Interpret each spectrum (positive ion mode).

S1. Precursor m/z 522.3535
184.0725 ... 1000 <C5H15NO4P+>
522.3535 ... 711 <C26H53NO7P+ precursor>
104.1064 ... 577 <C5H14NO+>
86.0959 ... 184 <C5H12N+>
504.3433 ... 142 <C26H51NO6P+ loss of H2O>
124.9993 ... 82 <C2H6O4P+>
89.0592 ... 29
339.2878 ... 26
-> [M+H]+ of LPC 18:1, C26H52NO7P (rule-based lipid annotation). RT 250 s. CE 35.

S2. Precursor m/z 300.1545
70.0647 ... 1000 <C4H8N+>
116.0700 ... 947 <C5H10NO2+>
173.0913 ... 507 <C7H13N2O3+>
282.1440 ... 422 <C13H20N3O4+ loss of H2O>
89.0592 ... 419 <C4H9O2+>
187.1069 ... 283 <C8H15N2O3+>
133.0853 ... 238 <C6H13O3+>
100.0752 ... 197 <C5H10NO+>
283.1737 ... 192
72.0805 ... 130 <C4H10N+>
289.7422 ... 73
268.1357 ... 71
222.2176 ... 65
252.9277 ... 64
113.0821 ... 55
61.0075 ... 54
-> C13H22N3O5+; most likely C13H21N3O5 as [M+H]+. No structure assigned. Class: Carboxylic acids and derivatives. (p = 0.98). RT 250 s. CE 35.
Structure candidates for C13H21N3O5 [M+H]+, most likely first: CC(C)C(NC=O)C(=O)NCC(=O)N1CCCC1C(=O)O (in silico) 0.17 | other 0.83

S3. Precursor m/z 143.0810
83.0487 ... 1000 <C5H7O+ loss of CH4N2O>
143.0808 ... 874 <C6H11N2O2+ precursor>
61.0392 ... 620
55.0539 ... 470 <C4H7+ loss of C2H4N2O2>
125.0704 ... 71 <C6H9N2O+ loss of H2O>
70.0647 ... 61 <C4H8N+ loss of C2H3NO2>
82.0649 ... 40
53.0382 ... 28
100.0751 ... 21
-> Composition C6H11N2O2+; not identified further. (p = 1.00). RT 252 s. CE 35.

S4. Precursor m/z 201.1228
70.0647 ... 1000 <C4H8N+>
201.1226 ... 57 <C9H17N2O3+ precursor>
-> Composition C9H17N2O3+; not identified further. (p = 0.96). RT 252 s. CE 35.

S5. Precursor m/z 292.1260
292.1254 ... 1000 <C12H19N3NaO4+ precursor>
136.0749 ... 802 <C8H10NO+>
247.1066 ... 400
84.0438 ... 258 <C4H6NO+>
107.0484 ... 122 <C7H7O+>
202.0852 ... 77 <C12H12NO2+ loss of H7N2NaO2>
119.0484 ... 76 <C8H7O+>
91.0537 ... 44 <C7H7+>
153.0648 ... 41 <C7H9N2O2+>
125.0701 ... 36 <C6H9N2O+>
274.1146 ... 29
193.0574 ... 24
181.0963 ... 20
176.1340 ... 19
115.0797 ... 17
-> C12H19N3NaO4+; most likely C12H19N3O4 as [M+Na]+. No structure assigned. Class: Carboxylic acids and derivatives. Another ion of the same compound would help confirm this. (p = 0.91). RT 252 s. CE 35.

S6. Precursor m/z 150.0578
86.0595 ... 1000 <C4H8NO+ loss of CH4OS>
69.0331 ... 170 <C4H5O+ loss of CH7NOS>
133.0311 ... 167 <C5H9O2S+ loss of NH3>
105.0363 ... 53 <C4H9OS+ loss of CH3NO>
-> C5H12NO2S+; most likely C5H11NO2S as [M+H]+. No structure assigned. (p = 0.96). RT 253 s. CE 35.
Structure candidates for C5H11NO2S [M+H]+, most likely first: 4-methylsulfinylbutanamide, CS(=O)CCCC(N)=O 0.11 | other 0.89

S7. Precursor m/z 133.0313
69.0331 ... 1000 <C4H5O+ loss of CH4OS>
105.0363 ... 148 <C4H9OS+ loss of CO>
133.0311 ... 98 <C5H9O2S+ precursor>
77.0052 ... 25
-> Ion formula probably C5H9O2S+. (p = 0.81). RT 253 s. CE 35.

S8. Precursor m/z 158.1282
99.0799 ... 1000 <C6H11O+ loss of CH5N3>
158.1280 ... 686 <C7H16N3O+ precursor>
98.0958 ... 377 <C6H12N+ loss of CH4N2O>
84.0552 ... 251 <C3H6N3+ loss of C4H10O>
60.0553 ... 200
143.0729 ... 63
91.9645 ... 54
107.9947 ... 52
61.9969 ... 48
-> C7H16N3O+; most likely C7H15N3O as [M+H]+. No structure assigned. (p = 0.93). RT 254 s. CE 35.
Structure candidates for C7H15N3O [M+H]+, most likely first: 2-(5-oxohexyl)guanidine, CC(=O)CCCCN=C(N)N 0.45 | other 0.55

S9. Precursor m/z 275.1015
136.0750 ... 1000 <C8H10NO+>
84.0439 ... 428 <C4H6NO+>
107.0486 ... 363 <C7H7O+>
247.1066 ... 224 <C13H15N2O3+ loss of CO>
119.0485 ... 145 <C8H7O+>
202.0853 ... 129 <C12H12NO2+ loss of C2H3NO2>
125.0701 ... 92 <C6H9N2O+>
91.0536 ... 86 <C7H7+>
266.8333 ... 67
271.8705 ... 65
84.0041 ... 62
88.0160 ... 60
68.0059 ... 59
80.0089 ... 56
132.8402 ... 52
93.0102 ... 52
79.9789 ... 50
-> Ion formula probably C14H15N2O4+. (p = 0.81). RT 254 s. CE 35.

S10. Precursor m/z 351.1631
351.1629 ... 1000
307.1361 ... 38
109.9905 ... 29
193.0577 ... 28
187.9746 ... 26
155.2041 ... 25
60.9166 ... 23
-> Unassigned. RT 254 s. CE 35.

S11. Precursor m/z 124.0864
124.0863 ... 1000 <C6H10N3+ precursor>
96.0551 ... 382 <C4H6N3+ loss of C2H4>
107.0598 ... 168 <C6H7N2+ loss of NH3>
57.0444 ... 124 <C2H5N2+ loss of C4H5N>
82.0647 ... 70 <C5H8N+ loss of CH2N2>
92.0364 ... 49 <C5H4N2+•>
93.0442 ... 36 <C5H5N2+ loss of CH5N>
80.0490 ... 32 <C5H6N+ loss of CH4N2>
68.0490 ... 30 <C4H6N+ loss of C2H4N2>
83.0473 ... 29
67.0412 ... 27
69.0443 ... 21 <C3H5N2+ loss of C3H5N>
83.0600 ... 17 <C4H7N2+ loss of C2H3N>
55.0539 ... 12
97.0753 ... 11
112.0387 ... 11
-> Composition C6H10N3+; not identified further. (p = 1.00). RT 257 s. CE 35.

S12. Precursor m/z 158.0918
84.0552 ... 1000 <C3H6N3+ loss of C3H6O2>
158.0918 ... 285 <C6H12N3O2+ precursor>
99.0798 ... 77
99.0438 ... 38
57.0444 ... 35
98.0960 ... 21
56.0492 ... 20
-> C6H12N3O2+; most likely C6H11N3O2 as [M+H]+. No structure assigned. (p = 0.89). RT 257 s. CE 35.

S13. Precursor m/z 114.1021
114.1020 ... 1000 <C5H12N3+ precursor>
72.0803 ... 562 <C4H10N+ loss of CH2N2>
97.0755 ... 350 <C5H9N2+ loss of NH3>
55.0287 ... 208 <C2H3N2+ loss of C3H9N>
55.0539 ... 56 <C4H7+ loss of CH5N3>
86.0596 ... 38
79.0537 ... 25
68.0491 ... 22
77.8752 ... 18
99.1194 ... 16
57.9640 ... 15
89.8934 ... 14
51.0525 ... 13
-> C5H12N3+; most likely C5H11N3 as [M+H]+. No structure assigned. (p = 0.95). RT 258 s. CE 35.
Structure candidates for C5H11N3 [M+H]+, most likely first: 2-but-3-enylguanidine, C=CCCN=C(N)N 0.05 | pyrrolidine-1-carboximidamide, N=C(N)N1CCCC1 0.05 | 4,5,6,7-tetrahydro-1H-1,3-diazepin-2-amine, NC1=NCCCCN1 0.03 | other 0.87

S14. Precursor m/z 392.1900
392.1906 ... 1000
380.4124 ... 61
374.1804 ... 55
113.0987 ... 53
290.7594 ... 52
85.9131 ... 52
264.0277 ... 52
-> Unknown. RT 259 s. CE 35.

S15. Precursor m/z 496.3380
184.0724 ... 1000 <C5H15NO4P+>
104.1064 ... 633 <C5H14NO+>
496.3379 ... 622 <C24H51NO7P+ precursor>
86.0959 ... 176 <C5H12N+>
478.3273 ... 122 <C24H49NO6P+ loss of H2O>
124.9992 ... 114 <C2H6O4P+>
313.2722 ... 35
-> Fragments are those of a lysophosphatidylcholine. Mass fits LPC 16:0, C24H50NO7P, as [M+H]+. RT 259 s. CE 35.

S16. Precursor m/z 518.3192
459.2473 ... 1000
104.1064 ... 817 <C5H14NO+>
518.3196 ... 729 <C24H50NNaO7P+ precursor>
313.2729 ... 172 <C19H37O3+>
146.9811 ... 150 <C2H5NaO4P+>
86.0960 ... 134 <C5H12N+>
89.0591 ... 88
87.0434 ... 68
116.0746 ... 56
125.9860 ... 55
100.0866 ... 52
387.4508 ... 51
100.9856 ... 50
86.9454 ... 49
345.3738 ... 48
102.8513 ... 47
95.9909 ... 46
-> Lipid LPC 16:0 (C24H50NO7P, [M+Na]+), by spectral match. Compound class: lysophosphatidylcholine. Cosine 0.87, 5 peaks. RT 260 s. CE 35.

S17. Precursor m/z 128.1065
70.0647 ... 1000 <C4H8N+ loss of C3H6O>
58.0648 ... 35
128.1063 ... 20 <C7H14NO+ precursor>
-> C7H14NO+; most likely C7H13NO as [M+H]+. No structure assigned. (p = 0.97). RT 261 s. CE 35.
Structure candidates for C7H13NO [M+H]+, most likely first: 1-[(2R)-Pyrrolidin-2-yl]propan-2-one, CC(=O)CC1CCCN1 0.20 | other 0.80

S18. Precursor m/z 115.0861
70.0647 ... 1000 <C4H8N+ loss of CH3NO>
55.0539 ... 172 <C4H7+ loss of CH4N2O>
73.0644 ... 132 <C4H9O+ loss of CH2N2>
115.0858 ... 68 <C5H11N2O+ precursor>
60.9472 ... 41
-> Composition C5H11N2O+; not identified further. Class: Carboxylic acids and derivatives. Possibly formed in the source. (p = 1.00). RT 261 s. CE 35.

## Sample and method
Sample origin: Homo sapiens
Instrument: Obitrap ID-X Tribrid
Run details: time: 2-10 days (fresh, pre-placement); clinical group: deceased body donor; method: HILIC, positive ESI, metabolomics; decomposition stage: Fresh; material: tibial bone
Project: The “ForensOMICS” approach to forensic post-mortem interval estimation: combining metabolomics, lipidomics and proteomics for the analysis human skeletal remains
